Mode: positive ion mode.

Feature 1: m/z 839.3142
107.0489 61 [C7H7O+]; 123.0441 91 [C7H7O2+]; 131.0493 73 [C9H7O+]; 137.0597 178 [C8H9O2+]; 145.0649 69 [C10H9O+]; 149.0597 56 [C9H9O2+]; 151.0391 60 [C8H7O3+]; 151.0752 89 [C9H11O2+]; 155.0705 101 [C8H11O3+]; 163.0754 62 [C10H11O2+];
167.0703 999 [C9H11O3+]; 168.0741 74; 173.0598 217 [C11H9O2+]; 177.0546 64 [C10H9O3+]; 179.0698 106 [C10H11O3+]; 181.0496 847 [C9H9O4+]; 183.0650 105 [C9H11O4+]; 191.0699 145 [C11H11O3+]; 201.0547 65 [C12H9O3+]; 203.0700 119 [C12H11O3+];
205.0858 117 [C12H13O3+]; 207.0650 98 [C11H11O4+]; 209.0807 169 [C11H13O4+]; 217.0858 83 [C13H13O3+]; 219.0649 154 [C12H11O4+]; 233.0807 263 [C13H13O4+]; 234.0885 289 [C13H14O4+•]; 235.0967 175 [C13H15O4+]; 263.0917 75 [C14H15O5+]; 357.1348 91 [C20H21O6+];
369.1333 55 [C21H21O6+]; 385.1290 118 [C21H21O7+]; 387.1440 190 [C21H23O7+]; 397.1278 118 [C22H21O7+]; 415.1367 111 [C22H23O8+]; 417.1544 191 [C22H25O8+]
The ion is C43H51O17+. It comes off at 165 s.

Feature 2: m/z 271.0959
91.0542 78 [C7H7+ (loss of C9H8O4)]; 95.0493 41 [C6H7O+ (loss of C10H8O3)]; 119.0493 110 [C8H7O+ (loss of C8H8O3)]; 121.0644 50 [C8H9O+ (loss of C8H6O3)]; 137.0594 51 [C8H9O2+ (loss of C8H6O2)]; 141.0695 26 [C11H9+ (loss of C5H6O4)]; 149.0590 23 [C9H9O2+ (loss of C7H6O2)]; 153.0698 165 [C12H9+ (loss of C4H6O4)]; 155.0855 119 [C12H11+ (loss of C4H4O4)]; 165.0699 420 [C13H9+ (loss of C3H6O4)];
168.0566 45; 181.0647 118 [C13H9O+ (loss of C3H6O3)]; 183.0805 491 [C13H11O+ (loss of C3H4O3)]; 193.0640 182 [C14H9O+ (loss of C2H6O3)]; 196.0515 51; 207.0441 44; 210.0672 58 [C14H10O2+•]; 211.0753 558 [C14H11O2+ (loss of C2H4O2)]; 212.0819 83 [C14H12O2+•]; 221.0597 169 [C15H9O2+ (loss of CH6O2)];
225.0922 31 [C15H13O2+ (loss of CH2O2)]; 228.0777 51; 239.0707 134 [C15H11O3+ (loss of CH4O)]; 242.0926 72 [C15H14O3+•]; 243.1009 72 [C15H15O3+ (loss of CO)]; 271.0951 999 [precursor]
The ion is C16H15O4+. Likely class: Stilbenes. It comes off at 165 s.

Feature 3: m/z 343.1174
89.0597 71 [C4H9O2+]; 131.0494 42 [C9H7O+]; 133.0861 42; 137.0598 90 [C8H9O2+]; 151.0389 39 [C8H7O3+ (loss of C11H12O3)]; 161.0600 51 [C10H9O2+ (loss of C9H10O4)]; 163.0753 27 [C10H11O2+ (loss of C9H8O4)]; 167.0707 18 [C9H11O3+ (loss of C10H8O3)]; 198.0671 18; 223.0752 41 [C15H11O2+ (loss of C4H8O4)];
237.0911 20 [C16H13O2+ (loss of C3H6O4)]; 239.0704 19 [C15H11O3+ (loss of C4H8O3)]; 255.1011 70 [C16H15O3+ (loss of C3H4O3)]; 257.0820 38 [C15H13O4+ (loss of C4H6O2)]; 265.0857 47 [C17H13O3+ (loss of C2H6O3)]; 268.0733 58 [C16H12O4+•]; 269.0807 114 [C16H13O4+ (loss of C3H6O2)]; 269.1164 41 [C17H17O3+ (loss of C2H2O3)]; 270.0864 18; 271.0962 19 [C16H15O4+ (loss of C3H4O2)];
282.0893 83 [C17H14O4+•]; 283.0962 132 [C17H15O4+ (loss of C2H4O2)]; 284.1029 50 [C17H16O4+•]; 285.0750 79 [C16H13O5+ (loss of C3H6O)]; 293.0806 52 [C18H13O4+ (loss of CH6O2)]; 297.0751 139 [C17H13O5+ (loss of C2H6O)]; 297.1113 44 [C18H17O4+ (loss of CH2O2)]; 299.0908 410 [C17H15O5+ (loss of C2H4O)]; 300.0981 135 [C17H16O5+•]; 307.0952 54 [C19H15O4+ (loss of 2 H2O)];
310.0830 20; 311.0898 67 [C18H15O5+ (loss of CH4O)]; 315.1227 93 [C18H19O5+ (loss of CO)]; 325.1065 249 [C19H17O5+ (loss of H2O)]; 328.0943 88 [C18H16O6+•]; 343.1177 999 [precursor]
The ion is C19H19O6+. It comes off at 166 s.

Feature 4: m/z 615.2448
55.0183 167 [C3H3O+]; 131.0495 175 [C9H7O+]; 137.0597 423 [C8H9O2+]; 149.0596 126 [C9H9O2+]; 151.0388 122 [C8H7O3+]; 153.0547 321 [C8H9O3+]; 157.0645 134 [C11H9O+]; 161.0598 240 [C10H9O2+]; 163.0754 202 [C10H11O2+]; 165.0550 119 [C9H9O3+];
167.0703 718 [C9H11O3+]; 175.0755 215 [C11H11O2+]; 177.0547 413 [C10H9O3+]; 179.0705 110 [C10H11O3+]; 181.0494 999 [C9H9O4+]; 187.0746 118 [C12H11O2+]; 189.0909 390 [C12H13O2+]; 191.0702 626 [C11H11O3+]; 193.0859 121 [C11H13O3+]; 205.0856 138 [C12H13O3+];
207.0646 118 [C11H11O4+]; 209.0808 563 [C11H13O4+]; 217.0859 220 [C13H13O3+]; 219.1010 188 [C13H15O3+]; 221.0804 275 [C12H13O4+]; 225.0756 121 [C11H13O5+]; 249.1121 196 [C14H17O4+]; 309.1113 119 [C19H17O4+]; 313.1055 132 [C18H17O5+]; 327.1220 353 [C19H19O5+];
329.1380 534 [C19H21O5+]; 339.1227 163 [C20H19O5+]; 357.1323 195 [C20H21O6+]; 359.1492 633 [C20H23O6+]; 371.1508 309 [C21H23O6+]; 389.1604 373 [C21H25O7+]
Likely formula C32H38O12 ([M+H]+, ion C32H39O12+). It comes off at 167 s.

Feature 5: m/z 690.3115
121.0648 55 [C8H9O+]; 131.0491 100 [C9H7O+]; 137.0597 583 [C8H9O2+]; 149.0592 113 [C9H9O2+]; 151.0394 90 [C8H7O3+]; 161.0597 76 [C10H9O2+]; 163.0753 93 [C10H11O2+]; 167.0702 559 [C9H11O3+]; 173.0597 68 [C11H9O2+]; 177.0545 158 [C10H9O3+];
181.0495 707 [C9H9O4+]; 181.0853 122 [C10H13O3+]; 191.0702 999 [C11H11O3+]; 193.0859 61 [C11H13O3+]; 195.0655 55 [C10H11O4+]; 205.0862 51 [C12H13O3+]; 207.0655 63 [C11H11O4+]; 209.0809 567 [C11H13O4+]; 210.0870 52; 219.1013 110 [C13H15O3+];
233.0812 92 [C13H13O4+]; 235.0964 60 [C13H15O4+]; 249.1123 44 [C14H17O4+]; 263.0914 216 [C14H15O5+]; 269.0809 64 [C16H13O4+]; 287.0912 65 [C16H15O5+]; 357.1347 86 [C20H21O6+]; 385.1295 98 [C21H21O7+]; 417.1540 188 [C22H25O8+]
Likely formula C35H44O13 ([M+NH4]+, ion C35H48NO13+). It comes off at 168 s.

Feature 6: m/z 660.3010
131.0492 87 [C9H7O+]; 137.0596 143 [C8H9O2+]; 147.0439 42 [C9H7O2+]; 149.0597 57 [C9H9O2+]; 151.0391 88 [C8H7O3+]; 161.0599 76 [C10H9O2+]; 163.0752 66 [C10H11O2+]; 167.0703 483 [C9H11O3+]; 173.0596 48 [C11H9O2+]; 175.0753 46 [C11H11O2+];
177.0549 74 [C10H9O3+]; 179.0702 68 [C10H11O3+]; 181.0495 803 [C9H9O4+]; 182.0535 50; 187.0749 47 [C12H11O2+]; 191.0701 999 [C11H11O3+]; 192.0739 58; 193.0859 58 [C11H13O3+]; 195.0648 72 [C10H11O4+]; 205.0856 42 [C12H13O3+];
207.0652 69 [C11H11O4+]; 209.0807 195 [C11H13O4+]; 217.0855 41 [C13H13O3+]; 219.1014 91 [C13H15O3+]; 221.0793 40; 225.0760 44 [C11H13O5+]; 233.0803 106 [C13H13O4+]; 235.0965 111 [C13H15O4+]; 263.0909 256 [C14H15O5+]; 267.1014 55 [C17H15O3+];
325.1065 51 [C19H17O5+]; 357.1331 97 [C20H21O6+]; 385.1281 133 [C21H21O7+]; 387.1447 52 [C21H23O7+]; 417.1539 156 [C22H25O8+]
Likely formula C34H42O12 ([M+NH4]+, ion C34H46NO12+). It comes off at 169 s.
Candidates for C34H42O12 [M+NH4]+, with the chance of each: 0.10 CCOC(c1ccc(O)c(OC)c1)C(CO)Oc1c(OC)cc(C2OCC3C(c4cc(OC)c(O)c(OC)c4)OCC23)cc1OC (in silico); 0.90 other

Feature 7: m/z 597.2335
103.0543 49 [C8H7+]; 107.0491 67 [C7H7O+]; 111.0441 55; 119.0493 50 [C8H7O+]; 125.0599 49; 131.0491 125 [C9H7O+]; 137.0596 110 [C8H9O2+]; 147.0441 101; 149.0598 49 [C9H9O2+]; 151.0391 129 [C8H7O3+];
153.0546 271 [C8H9O3+]; 161.0596 134 [C10H9O2+]; 163.0753 107 [C10H11O2+]; 167.0703 570 [C9H11O3+]; 173.0596 85 [C11H9O2+]; 175.0751 50 [C11H11O2+]; 179.0702 165 [C10H11O3+]; 181.0495 734 [C9H9O4+]; 187.0751 47 [C12H11O2+]; 191.0701 999 [C11H11O3+];
192.0737 65; 193.0856 56 [C11H13O3+]; 195.0653 50 [C10H11O4+]; 205.0859 81 [C12H13O3+]; 209.0804 65 [C11H13O4+]; 219.1016 57 [C13H15O3+]; 233.0804 69 [C13H13O4+]; 235.0958 66 [C13H15O4+]; 263.0913 104 [C14H15O5+]; 267.1013 66 [C17H15O3+];
311.0910 49; 325.1060 67 [C19H17O5+]; 339.0867 197; 357.1331 60 [C20H21O6+]; 371.1119 126; 385.1276 79 [C21H21O7+]
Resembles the [M+H]+ spectrum of HDPP-syringaresinol (COc1cc(C(=O)C(CO)Oc2c(OC)cc(C3OCC4C(c5cc(OC)c(O)c(OC)c5)OCC34)cc2OC)cc(OC)c1O, m/z 643.2385); the precursor differs by -CH2O2. Likely C32H36O11, observed as [M+H]+. The link is tentative. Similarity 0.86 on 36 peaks. It comes off at 170 s.

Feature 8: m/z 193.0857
105.0699 437 [C8H9+ (loss of C3H4O3)]; 115.0541 61 [C9H7+ (loss of C2H6O3)]; 133.0647 658 [C9H9O+ (loss of C2H4O2)]; 135.0440 116 [C8H7O2+ (loss of C3H6O)]; 143.0604 41; 161.0597 999 [C10H9O2+ (loss of CH4O)]; 162.0632 60; 193.0857 180 [precursor]
The ion is C11H13O3+. Likely class: Phenols. It comes off at 172 s.

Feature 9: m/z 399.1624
73.0286 45 [C3H5O2+]; 89.0596 44 [C4H9O2+]; 107.0492 13 [C7H7O+]; 127.0365 25 [C4H8NaO3+]; 133.0859 19 [C6H13O3+]; 141.0523 11 [C5H10NaO3+]; 167.0702 43 [C9H11O3+]; 195.0627 145 [C8H12NaO4+]; 209.0784 103 [C9H14NaO4+ (loss of C8H14O5)]; 213.0733 86 [C8H14NaO5+ (loss of C9H14O4)];
227.0890 259 [C9H16NaO5+ (loss of C8H12O4)]; 281.0988 78 [C12H18NaO6+ (loss of C5H10O3)]; 295.1147 206 [C13H20NaO6+ (loss of C4H8O3)]; 296.1187 15; 299.1097 38 [C12H20NaO7+ (loss of C5H8O2)]; 313.1249 201 [C13H22NaO7+ (loss of C4H6O2)]; 314.1291 12; 337.1076 13; 399.1625 999 [precursor]
Likely formula C17H28O9 ([M+Na]+, ion C17H28NaO9+). Likely class: Carboxylic acids and derivatives. It comes off at 173 s.

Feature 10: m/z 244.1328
67.0545 51 [C5H7+ (loss of C10H11NO2)]; 70.0654 40 [C4H8N+ (loss of C11H10O2)]; 91.0542 50 [C7H7+ (loss of C8H11NO2)]; 93.0700 149 [C7H9+ (loss of C8H9NO2)]; 97.0283 52 [C5H5O2+ (loss of C10H13N)]; 112.0393 44 [C5H6NO2+ (loss of C10H12)]; 117.0696 88 [C9H9+ (loss of C6H9NO2)]; 120.0804 45 [C8H10N+ (loss of C7H8O2)]; 122.0600 134 [C7H8NO+ (loss of C8H10O)]; 123.0443 63 [C7H7O2+ (loss of C8H11N)];
129.0692 40 [C10H9+ (loss of C5H9NO2)]; 131.0848 54 [C10H11+ (loss of C5H7NO2)]; 133.1010 39 [C10H13+ (loss of C5H5NO2)]; 134.0602 60 [C8H8NO+ (loss of C7H10O)]; 146.0600 150 [C9H8NO+ (loss of C6H10O)]; 150.0554 40 [C8H8NO2+ (loss of C7H10)]; 155.0700 38; 171.1175 44 [C13H15+ (loss of C2H3NO2)]; 181.1011 77 [C14H13+ (loss of CH5NO2)]; 184.7791 41;
185.0587 35 [C12H9O2+ (loss of C3H9N)]; 188.1060 43 [C12H14NO+ (loss of C3H4O)]; 199.1111 52 [C14H15O+ (loss of CH3NO)]; 216.1027 66 [C13H14NO2+ (loss of C2H4)]; 216.1386 211 [C14H18NO+ (loss of CO)]; 226.1225 58 [C15H16NO+ (loss of H2O)]; 227.1070 243 [C15H15O2+ (loss of NH3)]; 244.1333 999 [precursor]
Likely formula C15H17NO2 ([M+H]+, ion C15H18NO2+). It comes off at 174 s.

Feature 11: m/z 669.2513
137.0598 81 [C8H9O2+]; 167.0696 54 [C9H11O3+]; 189.0522 546 [C9H10NaO3+]; 203.0685 41 [C10H12NaO3+]; 233.0783 999 [C11H14NaO4+]; 234.0857 288 [C11H15NaO4+•]; 247.0938 498 [C12H16NaO4+]; 429.1526 44; 441.1493 75 [C22H26NaO8+]; 444.1750 584;
445.1801 123; 639.2409 46 [C32H40NaO12+ (loss of CH2O)]; 669.2510 504 [precursor]
Likely formula C33H42O13 ([M+Na]+, ion C33H42NaO13+). It comes off at 175 s.

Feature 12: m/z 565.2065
91.0543 70 [C7H7+]; 107.0493 88 [C7H7O+]; 121.0649 72 [C8H9O+]; 131.0495 101 [C9H7O+]; 133.0283 239 [C8H5O2+]; 133.0647 60 [C9H9O+]; 137.0597 458 [C8H9O2+]; 147.0433 96 [C9H7O2+]; 149.0596 109 [C9H9O2+]; 151.0391 85 [C8H7O3+];
151.0753 138 [C9H11O2+]; 153.0548 197 [C8H9O3+]; 161.0598 197 [C10H9O2+]; 163.0754 102 [C10H11O2+]; 165.0545 102 [C9H9O3+]; 167.0703 999 [C9H11O3+]; 173.0598 74 [C11H9O2+]; 175.0757 80 [C11H11O2+]; 177.0546 85 [C10H9O3+]; 181.0495 277 [C9H9O4+];
189.0536 67 [C11H9O3+]; 191.0703 320 [C11H11O3+]; 193.0860 70 [C11H13O3+]; 203.0694 96 [C12H11O3+]; 205.0865 89 [C12H13O3+]; 235.0971 62 [C13H15O4+]; 277.0867 73 [C18H13O3+]; 295.0951 75 [C18H15O4+]; 313.1063 137 [C18H17O5+]; 323.0914 234 [C19H15O5+];
325.1068 89 [C19H17O5+]; 327.1234 68 [C19H19O5+]; 329.1020 139 [C18H17O6+]; 339.1226 109 [C20H19O5+]; 355.1178 236 [C20H19O6+]; 565.2086 145 [precursor]
The ion is C31H33O10+. It comes off at 175 s.

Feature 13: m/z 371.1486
89.0596 309; 107.0491 164 [C7H7O+]; 133.0859 172; 137.0596 946 [C8H9O2+]; 159.0805 169 [C11H11O+]; 167.0702 626 [C9H11O3+]; 175.0754 150 [C11H11O2+ (loss of C10H12O4)]; 187.0753 337 [C12H11O2+ (loss of C9H12O4)]; 217.0858 999 [C13H13O3+ (loss of C8H10O3)]; 233.0960 155 [C17H13O+ (loss of C4H10O5)];
241.0860 123 [C15H13O3+ (loss of C6H10O3)]; 247.0959 280 [C14H15O4+ (loss of C7H8O2)]; 249.0903 249 [C17H13O2+ (loss of C4H10O4)]; 261.0902 275 [C18H13O2+ (loss of C3H10O4)]; 263.0687 102; 269.0807 120 [C16H13O4+ (loss of C5H10O2)]; 277.0851 212 [C18H13O3+ (loss of C3H10O3)]; 278.0924 137 [C18H14O3+•]; 281.1169 121 [C18H17O3+ (loss of C3H6O3)]; 285.0750 381 [C16H13O5+ (loss of C5H10O)];
289.0847 147 [C19H13O3+ (loss of C2H10O3)]; 293.1169 282 [C19H17O3+ (loss of C2H6O3)]; 300.0984 835 [C17H16O5+•]; 301.1047 174; 306.0880 102 [C19H14O4+•]; 309.1115 298 [C19H17O4+ (loss of C2H6O2)]; 313.1057 133 [C18H17O5+ (loss of C3H6O)]; 321.1115 321 [C20H17O4+ (loss of CH6O2)]; 323.0911 179 [C19H15O5+ (loss of C2H8O)]; 326.1137 292 [C19H18O5+•];
338.1128 140 [C20H18O5+•]; 339.1227 106 [C20H19O5+ (loss of CH4O)]; 341.1017 188 [C19H17O6+ (loss of C2H6)]; 341.1396 181 [C20H21O5+ (loss of CH2O)]; 353.1382 575 [C21H21O5+ (loss of H2O)]; 371.1491 280 [precursor]
The ion is C21H23O6+. It comes off at 176 s.

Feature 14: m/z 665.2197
217.0471 56 [C10H10NaO4+]; 231.0628 55 [C11H12NaO4+]; 371.1100 46 [C18H20NaO7+]; 401.1205 135; 425.1205 147; 440.1439 999; 441.1493 127; 665.2204 620 [precursor]
Likely formula C33H38O13 ([M+Na]+, ion C33H38NaO13+). It comes off at 177 s.
Candidates for C33H38O13 [M+Na]+, with the chance of each: 0.23 HDPP-syringaresinol, COc1cc(C(=O)C(CO)Oc2c(OC)cc(C3OCC4C(c5cc(OC)c(O)c(OC)c5)OCC34)cc2OC)cc(OC)c1O (in silico); 0.77 other

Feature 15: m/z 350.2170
55.0184 41 [C3H3O+]; 59.0495 199 [C3H7O+]; 67.0541 48 [C5H7+]; 69.0338 591 [C4H5O+]; 83.0491 507 [C5H7O+]; 87.0441 426 [C4H7O2+]; 101.0597 999 [C5H9O2+]; 115.0756 61 [C6H11O2+]; 119.0703 951 [C5H11O3+]; 155.0705 54 [C8H11O3+ (loss of C8H21NO4)];
167.0706 87 [C9H11O3+ (loss of C7H21NO4)]; 169.0859 65 [C9H13O3+ (loss of C7H19NO4)]; 187.0965 326 [C9H15O4+ (loss of C7H17NO3)]; 187.1120 59 [C13H15O+ (loss of C3H17NO6)]; 197.0821 60; 201.1122 64 [C10H17O4+ (loss of C6H15NO3)]; 205.1069 391 [C9H17O5+ (loss of C7H15NO2)]; 319.0958 64; 345.2917 58
Likely formula C16H28O7 ([M+NH4]+, ion C16H32NO7+). It comes off at 178 s.

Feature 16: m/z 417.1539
107.0490 64 [C7H7O+]; 131.0491 61 [C9H7O+]; 163.0753 55 [C10H11O2+]; 167.0703 999 [C9H11O3+]; 173.0596 184 [C11H9O2+]; 181.0494 674 [C9H9O4+]; 191.0701 341 [C11H11O3+]; 205.0858 45 [C12H13O3+]; 233.0806 93 [C13H13O4+ (loss of C9H12O4)]; 235.0962 50 [C13H15O4+ (loss of C9H10O4)];
387.1436 81 [C21H23O7+ (loss of CH2O)]; 417.1542 184 [precursor]
The ion is C22H25O8+. Likely class: Furanoid lignans. It comes off at 178 s.

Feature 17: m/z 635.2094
137.0596 41 [C8H9O2+]; 201.0521 56 [C10H10NaO3+]; 371.1102 88; 425.1206 134; 440.1439 999; 441.1491 148; 635.2097 668 [precursor]
Likely formula C32H36O12 ([M+Na]+, ion C32H36NaO12+). It comes off at 178 s.
Candidates for C32H36O12 [M+Na]+, with the chance of each: 0.16 COc1cc(C(=O)C(CO)Oc2c(OC)cc(C3OCC4C(c5cc(OC)c(O)c(OC)c5)OCC34)cc2OC)ccc1O (in silico); 0.84 other

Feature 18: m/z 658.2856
131.0491 80 [C9H7O+]; 137.0599 49 [C8H9O2+]; 151.0391 300 [C8H7O3+]; 161.0599 57 [C10H9O2+]; 163.0755 71 [C10H11O2+]; 167.0703 343 [C9H11O3+]; 173.0597 46 [C11H9O2+]; 181.0495 637 [C9H9O4+]; 191.0703 999 [C11H11O3+]; 192.0736 48;
195.0651 67 [C10H11O4+]; 205.0858 49 [C12H13O3+]; 209.0807 64 [C11H13O4+]; 219.1017 75 [C13H15O3+]; 233.0806 66 [C13H13O4+]; 235.0963 85 [C13H15O4+]; 263.0913 221 [C14H15O5+]; 325.1065 51 [C19H17O5+]; 357.1332 58 [C20H21O6+]; 385.1284 94 [C21H21O7+];
417.1544 118 [C22H25O8+]
Likely formula C34H40O12 ([M+NH4]+, ion C34H44NO12+). It comes off at 179 s.

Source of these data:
Source given for the study: environmental samples
Mass spectrometer: Q Exactive
Study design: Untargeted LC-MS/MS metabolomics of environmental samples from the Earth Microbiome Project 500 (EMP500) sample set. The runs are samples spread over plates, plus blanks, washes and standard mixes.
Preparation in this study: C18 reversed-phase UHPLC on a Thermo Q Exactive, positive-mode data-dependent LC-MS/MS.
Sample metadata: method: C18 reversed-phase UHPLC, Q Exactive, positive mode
Project: EMP 500 Metabolomics
